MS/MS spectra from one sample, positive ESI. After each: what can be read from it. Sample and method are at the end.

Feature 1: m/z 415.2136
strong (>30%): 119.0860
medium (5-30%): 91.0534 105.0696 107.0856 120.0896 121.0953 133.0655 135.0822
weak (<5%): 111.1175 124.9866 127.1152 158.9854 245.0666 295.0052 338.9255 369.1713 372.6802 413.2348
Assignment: Composition C24H31O6+; not identified further. Elutes at 269 s.
Assigned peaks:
135.0822 = C9H11O+
133.0655 = C9H9O+
119.0860 = C9H11+
111.1175 = C8H15+
107.0856 = C8H11+
105.0696 = C8H9+
91.0534 = C7H7+

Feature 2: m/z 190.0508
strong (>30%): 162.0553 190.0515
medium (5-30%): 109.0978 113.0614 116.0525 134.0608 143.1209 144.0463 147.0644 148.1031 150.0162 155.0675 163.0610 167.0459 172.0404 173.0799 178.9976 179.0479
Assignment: Ion C10H8NO3+, likely [M+H]+ of C10H7NO3; structure open. Elutes at 160 s.
Assigned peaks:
190.0515 = C10H8NO3+ (precursor)
172.0404 = C10H6NO2+ (H2O lost)
162.0553 = C9H8NO2+ (CO lost)
144.0463 = C9H6NO+ (CH2O2 lost)
134.0608 = C8H8NO+ (C2O2 lost)
Chance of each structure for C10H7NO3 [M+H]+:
14% 8-hydroxy-2-quinolinecarboxylic acid, O=C(O)c1ccc2cccc(O)c2n1
5% Kynurenic acid, O=C(O)c1cc(=O)c2ccccc2[nH]1
81% none of these

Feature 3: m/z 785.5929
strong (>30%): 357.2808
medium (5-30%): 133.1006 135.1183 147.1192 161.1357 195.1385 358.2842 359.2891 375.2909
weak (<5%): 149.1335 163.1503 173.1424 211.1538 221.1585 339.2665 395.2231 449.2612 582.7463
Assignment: Composition C48H81O8+; not identified further. Elutes at 275 s.
Assigned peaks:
375.2909 = C24H39O3+
357.2808 = C24H37O2+
195.1385 = C12H19O2+
149.1335 = C11H17+
135.1183 = C10H15+
133.1006 = C10H13+

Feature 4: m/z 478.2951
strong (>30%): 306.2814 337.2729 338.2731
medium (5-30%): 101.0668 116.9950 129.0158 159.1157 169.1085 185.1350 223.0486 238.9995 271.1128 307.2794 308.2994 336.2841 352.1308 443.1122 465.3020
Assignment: [M+H]+ of LPE 18:2, C23H44NO7P (rule-based lipid annotation). Elutes at 294 s.
Assigned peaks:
338.2731 = C20H36NO3+ (C3H9O4P lost)
337.2729 = C21H37O3+ (C2H8NO4P lost)
306.2814 = C20H36NO+ (C3H9O6P lost)

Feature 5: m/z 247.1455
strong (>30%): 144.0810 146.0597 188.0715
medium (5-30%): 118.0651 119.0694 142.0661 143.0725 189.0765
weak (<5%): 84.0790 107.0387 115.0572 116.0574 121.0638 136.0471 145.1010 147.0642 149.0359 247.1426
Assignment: Composition C14H19N2O2+; not identified further. Elutes at 159 s.
Assigned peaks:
247.1426 = C14H19N2O2+ (precursor)
188.0715 = C11H10NO2+ (C3H9N lost)
146.0597 = C9H8NO+ (C5H11NO lost)
145.1010 = C11H13+ (C3H6N2O2 lost)
144.0810 = C10H10N+ (C4H9NO2 lost)
143.0725 = C10H9N+•
142.0661 = C10H8N+ (C4H11NO2 lost)
118.0651 = C8H8N+ (C6H11NO2 lost)

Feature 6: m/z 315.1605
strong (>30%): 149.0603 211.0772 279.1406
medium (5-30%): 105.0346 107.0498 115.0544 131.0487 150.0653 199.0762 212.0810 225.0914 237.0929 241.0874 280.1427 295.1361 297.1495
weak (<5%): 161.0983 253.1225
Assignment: Composition C19H23O4+; not identified further. Elutes at 170 s.
Assigned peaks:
297.1495 = C19H21O3+ (H2O lost)
279.1406 = C19H19O2+ (2 H2O lost)
253.1225 = C17H17O2+ (C2H6O2 lost)
241.0874 = C15H13O3+ (C4H10O lost)
237.0929 = C16H13O2+ (C3H10O2 lost)
225.0914 = C15H13O2+ (C4H10O2 lost)
211.0772 = C14H11O2+ (C5H12O2 lost)
199.0762 = C13H11O2+ (C6H12O2 lost)
149.0603 = C9H9O2+ (C10H14O2 lost)
131.0487 = C9H7O+ (C10H16O3 lost)
115.0544 = C9H7+
107.0498 = C7H7O+
105.0346 = C7H5O+

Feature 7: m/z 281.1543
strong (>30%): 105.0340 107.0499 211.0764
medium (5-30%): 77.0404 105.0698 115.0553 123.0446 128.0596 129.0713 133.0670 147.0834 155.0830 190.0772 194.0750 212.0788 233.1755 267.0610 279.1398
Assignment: Composition C19H21O2+; not identified further. Elutes at 186 s.
Assigned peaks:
211.0764 = C14H11O2+ (C5H10 lost)
194.0750 = C14H10O+•
190.0772 = C15H10+•
129.0713 = C10H9+ (C9H12O2 lost)
123.0446 = C7H7O2+ (C12H14 lost)
115.0553 = C9H7+ (C10H14O2 lost)
107.0499 = C7H7O+ (C12H14O lost)
105.0698 = C8H9+ (C11H12O2 lost)
105.0340 = C7H5O+ (C12H16O lost)

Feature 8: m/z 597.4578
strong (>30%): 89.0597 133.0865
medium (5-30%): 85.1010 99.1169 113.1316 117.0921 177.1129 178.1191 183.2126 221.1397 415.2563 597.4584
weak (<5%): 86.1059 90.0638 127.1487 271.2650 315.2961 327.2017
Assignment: Ion C31H65O10+, likely [M+H]+ of C31H64O10; structure open. Elutes at 369 s.
Assigned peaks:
597.4584 = C31H65O10+ (precursor)
415.2563 = C18H39O10+ (C13H26 lost)
327.2017 = C14H31O8+
271.2650 = C17H35O2+
221.1397 = C10H21O5+
183.2126 = C13H27+
177.1129 = C8H17O4+
133.0865 = C6H13O3+
127.1487 = C9H19+
117.0921 = C6H13O2+
99.1169 = C7H15+
89.0597 = C4H9O2+
85.1010 = C6H13+
Chance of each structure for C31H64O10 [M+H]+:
26% CCCCCCCCCCCCCOCCOCCOCCOCCOCCOCCOCCOCCOCCO
4% CC(C)CCCCCCCCCCOCCOCCOCCOCCOCCOCCOCCOCCOCCO
3% CCCCCCCCCCC(C)COCCOCCOCCOCCOCCOCCOCCOCCOCCO
67% none of these

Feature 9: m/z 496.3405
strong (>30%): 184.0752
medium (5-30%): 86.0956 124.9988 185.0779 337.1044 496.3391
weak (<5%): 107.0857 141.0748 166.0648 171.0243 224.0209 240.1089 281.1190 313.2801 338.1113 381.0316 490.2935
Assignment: Composition C24H51NO7P+; not identified further. Elutes at 303 s.
Assigned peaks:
496.3391 = C24H51NO7P+ (precursor)
86.0956 = C5H12N+

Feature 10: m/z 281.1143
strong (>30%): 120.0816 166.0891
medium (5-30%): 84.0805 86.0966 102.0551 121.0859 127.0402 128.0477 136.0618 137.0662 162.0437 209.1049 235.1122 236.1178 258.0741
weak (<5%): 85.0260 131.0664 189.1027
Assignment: Ion C13H17N2O5+, likely [M+H]+ of C13H16N2O5; structure open. Elutes at 155 s.
Assigned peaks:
189.1027 = C11H13N2O+ (C2H4O4 lost)
136.0618 = C4H10NO4+ (C9H7NO lost)
127.0402 = C6H7O3+ (C7H10N2O2 lost)
120.0816 = C8H10N+ (C5H7NO5 lost)
102.0551 = C4H8NO2+ (C9H9NO3 lost)
86.0966 = C5H12N+ (C8H5NO5 lost)
84.0805 = C5H10N+ (C8H7NO5 lost)
Chance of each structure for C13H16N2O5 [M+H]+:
30% Asp-Phe, NC(CC(=O)O)C(=O)NC(Cc1ccccc1)C(=O)O
13% beta-aspartyl-phenylalanine, NC(CC(=O)NC(Cc1ccccc1)C(=O)O)C(=O)O
8% H-phe-asp-oh, NC(Cc1ccccc1)C(=O)NC(CC(=O)O)C(=O)O
3% O=C(O)NCCC(=O)NC(Cc1ccccc1)C(=O)O (in silico)
46% none of these

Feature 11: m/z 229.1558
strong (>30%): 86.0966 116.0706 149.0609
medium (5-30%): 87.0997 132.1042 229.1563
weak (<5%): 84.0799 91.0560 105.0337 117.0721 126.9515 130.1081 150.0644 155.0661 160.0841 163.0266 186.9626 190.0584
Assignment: Ion C11H21N2O3+, likely [M+H]+ of C11H20N2O3; structure open. Elutes at 158 s.
Assigned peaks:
229.1563 = C11H21N2O3+ (precursor)
116.0706 = C5H10NO2+ (C6H11NO lost)
105.0337 = C7H5O+ (C4H16N2O2 lost)
86.0966 = C5H12N+ (C6H9NO3 lost)
Chance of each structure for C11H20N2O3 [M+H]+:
10% H-Ile-Pro-OH, CCC(C)C(N)C(=O)N1CCCC1C(=O)O
6% Leucylproline, CC(C)CC(N)C(=O)N1CCCC1C(=O)O
84% none of these

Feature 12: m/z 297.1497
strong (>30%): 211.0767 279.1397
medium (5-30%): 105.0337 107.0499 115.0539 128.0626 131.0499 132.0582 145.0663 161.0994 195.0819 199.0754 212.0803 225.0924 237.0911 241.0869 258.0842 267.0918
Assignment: Composition C19H21O3+; not identified further. Elutes at 169 s.
Assigned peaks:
279.1397 = C19H19O2+ (H2O lost)
241.0869 = C15H13O3+ (C4H8 lost)
237.0911 = C16H13O2+ (C3H8O lost)
225.0924 = C15H13O2+ (C4H8O lost)
211.0767 = C14H11O2+ (C5H10O lost)
199.0754 = C13H11O2+ (C6H10O lost)
195.0819 = C14H11O+ (C5H10O2 lost)
145.0663 = C10H9O+ (C9H12O2 lost)
131.0499 = C9H7O+ (C10H14O2 lost)
115.0539 = C9H7+ (C10H14O3 lost)
107.0499 = C7H7O+ (C12H14O2 lost)
105.0337 = C7H5O+ (C12H16O2 lost)

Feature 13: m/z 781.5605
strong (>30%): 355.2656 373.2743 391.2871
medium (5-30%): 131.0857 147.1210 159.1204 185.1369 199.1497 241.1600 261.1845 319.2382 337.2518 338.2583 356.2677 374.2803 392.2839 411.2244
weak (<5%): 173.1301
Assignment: Composition C48H77O8+; not identified further. Class: Steroids and steroid derivatives. Elutes at 257 s.
Assigned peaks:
391.2871 = C24H39O4+
373.2743 = C24H37O3+
355.2656 = C24H35O2+
337.2518 = C24H33O+
261.1845 = C17H25O2+
241.1600 = C17H21O+
199.1497 = C15H19+
131.0857 = C10H11+

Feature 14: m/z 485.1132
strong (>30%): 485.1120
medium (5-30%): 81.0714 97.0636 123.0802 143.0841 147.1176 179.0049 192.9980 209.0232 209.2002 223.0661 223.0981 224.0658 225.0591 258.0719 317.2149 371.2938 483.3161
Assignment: Composition C23H21F3N2NaO3S+; not identified further. Another ion of the same compound would help confirm this. Elutes at 393 s.
Assigned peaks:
485.1120 = C23H21F3N2NaO3S+ (precursor)
225.0591 = C11H13O3S+
224.0658 = C10H10F3NNa+
123.0802 = C8H11O+
97.0636 = C4H10NaO+
81.0714 = C6H9+

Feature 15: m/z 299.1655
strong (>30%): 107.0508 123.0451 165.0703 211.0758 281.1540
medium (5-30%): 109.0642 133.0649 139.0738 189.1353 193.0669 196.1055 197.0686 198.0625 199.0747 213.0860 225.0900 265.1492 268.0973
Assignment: Composition C19H23O3+; not identified further. Elutes at 190 s.
Assigned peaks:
281.1540 = C19H21O2+ (H2O lost)
211.0758 = C14H11O2+ (C5H12O lost)
199.0747 = C13H11O2+ (C6H12O lost)
165.0703 = C13H9+ (C6H14O3 lost)
133.0649 = C9H9O+ (C10H14O2 lost)
123.0451 = C7H7O2+ (C12H16O lost)
109.0642 = C7H9O+ (C12H14O2 lost)
107.0508 = C7H7O+ (C12H16O2 lost)

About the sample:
Source: Homo sapiens
Mass spectrometer: maXis
Preparation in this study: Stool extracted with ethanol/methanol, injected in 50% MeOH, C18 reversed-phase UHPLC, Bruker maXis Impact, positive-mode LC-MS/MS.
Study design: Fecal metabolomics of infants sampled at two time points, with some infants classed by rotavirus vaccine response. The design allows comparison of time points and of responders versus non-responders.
Recent antibiotic use: <1 week
Extract: ethanol extraction
Material: stool
Title: CMI - UVA Fecal Metabolomics 10.11.2018
